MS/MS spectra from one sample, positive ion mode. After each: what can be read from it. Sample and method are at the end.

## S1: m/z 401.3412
data = {67.056: 141, 69.071: 109, 81.071: 422, 83.087: 112, 85.066: 287, 93.070: (158, "C7H9+"), 95.086: (409, "C7H11+"), 99.080: (128, "C6H11O+"), 105.070: (119, "C8H9+"), 107.086: (289, "C8H11+"), 109.101: (357, "C8H13+"), 115.075: (195, "C6H11O2+"), 119.086: (155, "C9H11+"), 121.101: (295, "C9H13+"), 123.117: (136, "C9H15+"), 133.101: 157, 135.117: (271, "C10H15+"), 143.107: (129, "C8H15O2+"), 145.101: (126, "C11H13+"), 147.117: (210, "C11H15+"), 149.133: (249, "C11H17+"), 159.117: (153, "C12H15+"), 161.133: (216, "C12H17+"), 163.148: (160, "C12H19+"), 175.148: (127, "C13H19+"), 187.148: (129, "C14H19+"), 189.164: (153, "C14H21+"), 201.164: (197, "C15H21+"), 203.179: (133, "C15H23+"), 215.180: (160, "C16H23+"), 255.211: (281, "C19H27+"), 283.242: (179, "C21H31+"), 365.321: (116, "C27H41+"), 383.331: (999, "C27H43O+"), 384.335: 121, 401.341: (738, "C27H45O2+ precursor")}
Assignment: Composition C27H45O2+; not identified further. Likely class: Steroids and steroid derivatives. Elutes at 782 s. Energy setting: 30.
Structure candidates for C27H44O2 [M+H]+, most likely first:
- 0.09 CC(=CO)C(=O)CCC(C)C1CCC2C3CCC4CCCCC4(C)C3CCC12C
- 0.06 CC(CCC1OC1(C)C)C1CCC2C3C=CC4CC(O)CCC4(C)C3CCC12C
- 0.03 CC(CO)CC=C1OC2CC3C4CCC5CCCCC5(C)C4CCC3(C)C2C1C
- 0.82 not listed

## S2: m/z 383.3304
data = {67.055: (68, "C5H7+"), 69.070: (72, "C5H9+"), 81.070: (217, "C6H9+"), 83.086: (74, "C6H11+"), 85.065: (94, "C5H9O+"), 93.070: (79, "C7H9+"), 95.085: (193, "C7H11+"), 101.060: 50, 105.070: (74, "C8H9+"), 107.086: (139, "C8H11+"), 109.101: (191, "C8H13+"), 119.086: (73, "C9H11+"), 121.101: (112, "C9H13+"), 123.117: (67, "C9H15+"), 133.101: 82, 135.117: (111, "C10H15+"), 145.101: (69, "C11H13+"), 147.117: (102, "C11H15+"), 149.133: (80, "C11H17+"), 159.117: (85, "C12H15+"), 161.132: (138, "C12H17+"), 163.148: (52, "C12H19+"), 173.133: (44, "C13H17+"), 175.148: (73, "C13H19+"), 187.148: (59, "C14H19+"), 189.164: (70, "C14H21+"), 201.164: (91, "C15H21+"), 203.179: (61, "C15H23+"), 213.164: (45, "C16H21+"), 215.180: (112, "C16H23+"), 229.195: (44, "C17H25+"), 241.195: (43, "C18H25+"), 255.211: (124, "C19H27+"), 257.226: (39, "C19H29+"), 365.321: (110, "C27H41+"), 383.331: (999, "C27H43O+ precursor")}
Assignment: Composition C27H43O+; not identified further. Likely class: Steroids and steroid derivatives. Elutes at 782 s. Energy setting: 30.

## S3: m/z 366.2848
data = {57.071: (47, "C4H9+"), 71.086: (76, "C5H11+"), 73.029: 23, 85.101: (44, "C6H13+"), 199.169: (999, "C12H23O2+"), 200.173: 39, 349.259: (77, "C18H37O6+")}
Assignment: Ion C18H40NO6+, likely [M+NH4]+ of C18H36O6; structure open. Likely class: Fatty Acyls. Elutes at 787 s. Energy setting: 30.
Structure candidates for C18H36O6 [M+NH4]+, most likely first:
- 0.43 2-[2-[2-(2-hydroxyethoxy)ethoxy]ethoxy]ethyl decanoate, CCCCCCCCCC(=O)OCCOCCOCCOCCO
- 0.57 not listed

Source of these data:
Acquired on: Thermo Scientific Q Exactive Plus
